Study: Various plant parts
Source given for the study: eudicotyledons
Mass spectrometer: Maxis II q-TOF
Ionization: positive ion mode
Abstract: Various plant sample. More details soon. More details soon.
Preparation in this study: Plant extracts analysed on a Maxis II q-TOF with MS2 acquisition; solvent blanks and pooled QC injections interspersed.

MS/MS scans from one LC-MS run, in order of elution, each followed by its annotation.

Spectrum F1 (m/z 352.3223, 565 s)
81.070:146[C6H9+] 83.087:65 95.086:310[C7H11+] 97.101:75[C7H13+] 109.101:232[C8H13+] 121.101:89 123.118:119 128.143:167[C8H18N+] 135.116:65 137.133:78[C10H17+] 142.159:481[C9H20N+] 149.133:80 151.147:77 163.147:108 175.148:123 193.158:76 209.154:92[C13H21O2+ loss of C9H21N] 210.184:406 211.187:63 212.202:101[C13H26NO+ loss of C9H16O] 224.200:267 226.181:78[C13H24NO2+ loss of C9H18] 226.217:84[C14H28NO+ loss of C8H14O] 317.284:224[C22H37O+ loss of H2O + NH3] 334.309:94 335.294:999[C22H39O2+ loss of NH3] 336.297:173 352.319:351[C22H42NO2+ (precursor)]
What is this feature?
Composition C22H42NO2+; not identified further.

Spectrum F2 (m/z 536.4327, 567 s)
95.085:115[C7H11+] 107.086:241[C8H11+] 109.102:251[C8H13+] 121.101:163 123.117:127 135.118:117 137.132:95 147.118:110 149.094:125 149.130:163 159.118:140 161.134:163 163.146:149 167.107:116[C10H15O2+] 173.133:113[C13H17+] 175.147:110 181.121:475 199.136:102[C14H17N+•] 223.169:112[C14H23O2+] 291.232:125[C19H31O2+] 435.360:99 441.337:109[C29H45O3+ loss of C3H13NO2] 467.389:106 469.368:161[C31H49O3+ loss of CH9NO2] 501.394:999[C32H53O4+ loss of H2O + NH3] 502.395:165 519.401:568 520.403:137
What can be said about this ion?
Ion C32H58NO5+, likely [M+NH4]+ of C32H54O5; structure open.

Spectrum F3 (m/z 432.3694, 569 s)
81.070:228[C6H9+] 83.086:117[C6H11+] 95.086:795[C7H11+] 97.101:192[C7H13+] 107.085:51[C8H11+] 109.102:420[C8H13+] 111.080:43[C7H11O+] 111.117:128[C8H15+] 113.096:93[C7H13O+] 121.101:104 123.117:246 125.132:69[C9H17+] 135.117:129 137.133:185[C10H17+] 149.133:103 151.148:109[C11H19+] 163.148:56 165.165:64[C12H21+] 207.210:60[C15H27+] 225.221:93[C15H29O+] 303.304:299[C22H39+ loss of C2H11NO5] 304.307:50 319.299:142[C22H39O+ loss of C2H11NO4] 321.277:66 321.315:999[C22H41O+ loss of C2H9NO4] 322.318:166 337.311:89[C22H41O2+ loss of C2H9NO3] 381.337:66
Best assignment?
Ion C24H50NO5+, likely [M+NH4]+ of C24H46O5; structure open. Class: Fatty Acyls.

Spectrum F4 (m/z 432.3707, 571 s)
81.070:118[C6H9+] 83.085:69[C6H11+] 95.086:450[C7H11+] 97.102:122[C7H13+] 109.101:243[C8H13+] 111.080:29 111.116:80[C8H15+] 113.096:62[C7H13O+] 121.101:59 123.117:137 125.132:44[C9H17+] 135.117:77 137.132:111[C10H17+] 149.133:68 151.148:86[C11H19+] 163.148:35 165.164:49[C12H21+] 207.211:76[C15H27+] 225.221:106[C15H29O+] 301.288:26 303.304:244[C22H39+ loss of C2H11NO5] 304.308:37 319.299:151[C22H39O+ loss of C2H11NO4] 320.303:26 321.316:999[C22H41O+ loss of C2H9NO4] 322.318:158 337.311:89[C22H41O2+ loss of C2H9NO3] 381.335:97
Which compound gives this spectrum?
Ion C24H50NO5+, likely [M+NH4]+ of C24H46O5; structure open. Class: Fatty Acyls.

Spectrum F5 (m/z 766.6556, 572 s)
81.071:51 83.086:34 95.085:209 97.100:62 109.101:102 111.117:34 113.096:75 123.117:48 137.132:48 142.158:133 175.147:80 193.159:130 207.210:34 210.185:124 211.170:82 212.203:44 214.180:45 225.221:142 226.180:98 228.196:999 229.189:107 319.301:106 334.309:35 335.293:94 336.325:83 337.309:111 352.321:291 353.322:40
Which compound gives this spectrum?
No confident match or formula.

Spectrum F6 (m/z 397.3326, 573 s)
81.070:111[C6H9+] 83.085:69[C6H11+] 95.086:455[C7H11+] 97.101:116[C7H13+] 99.080:44[C6H11O+] 109.101:209[C8H13+] 111.116:58 113.096:166[C7H13O+] 121.101:62 123.117:135 135.116:73 137.132:91[C10H17+] 149.132:78 151.148:59[C11H19+] 205.196:37 207.210:71 223.207:53[C15H27O+ loss of C9H18O3] 225.222:240[C15H29O+ loss of C9H16O3] 241.217:52[C15H29O2+ loss of C9H16O2] 289.287:58 301.288:117 307.299:44[C21H39O+ loss of C3H6O3] 319.299:709[C22H39O+ loss of C2H6O3] 320.302:138 337.310:999[C22H41O2+ loss of C2H4O2] 338.313:170 379.321:50[C24H43O3+ loss of H2O] 397.328:99[C24H45O4+ (precursor)]
What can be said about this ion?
Ion C24H45O4+, likely [M+H]+ of C24H44O4; structure open.

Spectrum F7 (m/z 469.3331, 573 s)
95.085:24[C7H11+] 97.102:21[C7H13+] 107.085:25[C8H11+] 109.101:42[C8H13+] 121.101:28 123.117:27 135.116:33 137.132:22[C10H17+] 149.132:24 203.107:38[C13H15O2+] 205.121:37 205.195:45[C15H25+] 207.211:33[C15H27+] 221.117:62[C13H17O3+] 231.103:19[C14H15O3+] 271.132:28[C17H19O3+ loss of C13H26O] 281.154:38[C19H21O2+ loss of C11H24O2] 297.147:89 297.183:26 325.180:75[C21H25O3+ loss of C9H20O] 345.243:127[C22H33O3+ loss of C8H12O] 346.247:20 423.326:22[C29H43O2+ loss of CH2O2] 433.309:26[C30H41O2+ loss of 2 H2O] 451.321:472[C30H43O3+ loss of H2O] 452.323:107 453.336:18 469.332:999[C30H45O4+ (precursor)]
Best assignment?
Composition C30H45O4+; not identified further.

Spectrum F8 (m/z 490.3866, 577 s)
95.086:170[C7H11+] 107.085:207[C8H11+] 109.101:275[C8H13+] 111.082:128 121.102:166 123.117:175 133.101:153 135.080:693[C9H11O+] 135.115:144 149.131:138 161.134:176 177.164:136[C13H21+] 361.310:383[C24H41O2+ loss of C6H11NO2] 377.302:242 379.318:311 397.310:199[C27H41O2+ loss of C3H11NO2] 421.344:173 437.341:329[C30H45O2+ loss of 2 H2O + NH3] 439.355:447 454.340:167 455.351:999[C30H47O3+ loss of H2O + NH3] 456.356:181 472.351:159 473.276:508 473.362:788[C30H49O4+ loss of NH3] 474.276:150 474.368:162 490.384:287
What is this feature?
Ion C30H52NO4+, likely [M+NH4]+ of C30H48O4; structure open.

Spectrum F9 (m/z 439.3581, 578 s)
95.087:27[C7H11+] 109.101:35[C8H13+] 119.085:23[C9H11+] 121.101:50 125.095:30 133.100:27 135.117:32 147.118:24 149.135:39 159.117:38 161.132:27 163.148:34 173.134:35[C13H17+] 175.148:48 187.146:29 189.163:45 201.169:27 203.181:35[C15H23+] 205.160:24[C14H21O+] 207.174:37 217.159:41[C15H21O+] 219.176:32[C15H23O+] 233.191:32[C16H25O+] 403.333:34 420.337:36 421.346:290[C30H45O+ loss of H2O] 422.351:53 439.356:999[C30H47O2+ (precursor)]
What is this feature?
Composition C30H47O2+; not identified further.

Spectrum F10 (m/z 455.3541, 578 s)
109.101:16[C8H13+] 121.102:14 125.095:20 133.102:11 135.117:11 147.117:14 149.133:16 159.117:18 161.133:15 173.131:15 175.148:14 187.147:20 189.165:14[C14H21+] 199.148:16[C15H19+] 201.163:17 205.159:27[C14H21O+] 213.165:11[C16H21+] 215.178:22 219.174:13[C15H23O+] 231.174:26[C16H23O+] 233.188:13 255.212:10[C19H27+] 287.236:22[C20H31O+ loss of C10H16O2] 419.331:53[C30H43O+ loss of 2 H2O] 420.337:12 437.342:217[C30H45O2+ loss of H2O] 438.345:51 455.353:999[C30H47O3+ (precursor)]
What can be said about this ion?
Composition C30H47O3+; not identified further.

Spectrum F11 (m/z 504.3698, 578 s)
95.085:60 107.085:92[C8H11+] 109.102:144[C8H13+] 119.087:70[C9H11+] 121.102:83 133.101:107 135.118:63 147.117:60 151.112:539[C10H15O+] 153.090:74 159.115:59 161.132:71 175.149:85 207.139:101[C13H19O2+] 221.154:63[C14H21O2+] 245.225:62 273.220:65 291.232:139[C19H31O2+] 319.226:272 441.337:81[C29H45O3+ loss of CH5NO2] 451.319:181 453.336:130 469.332:999[C30H45O4+ loss of H2O + NH3] 470.335:150 486.360:72[C30H48NO4+ loss of H2O] 487.341:755[C30H47O5+ loss of NH3] 488.345:163 504.371:146[C30H50NO5+ (precursor)]
Which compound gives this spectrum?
Ion C30H50NO5+, likely [M+NH4]+ of C30H46O5; structure open.

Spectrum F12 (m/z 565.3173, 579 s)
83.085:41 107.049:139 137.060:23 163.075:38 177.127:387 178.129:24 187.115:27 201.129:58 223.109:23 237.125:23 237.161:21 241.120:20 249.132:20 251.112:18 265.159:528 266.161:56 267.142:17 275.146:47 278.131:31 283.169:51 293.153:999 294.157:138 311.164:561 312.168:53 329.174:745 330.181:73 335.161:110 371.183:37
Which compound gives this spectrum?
Unassigned.
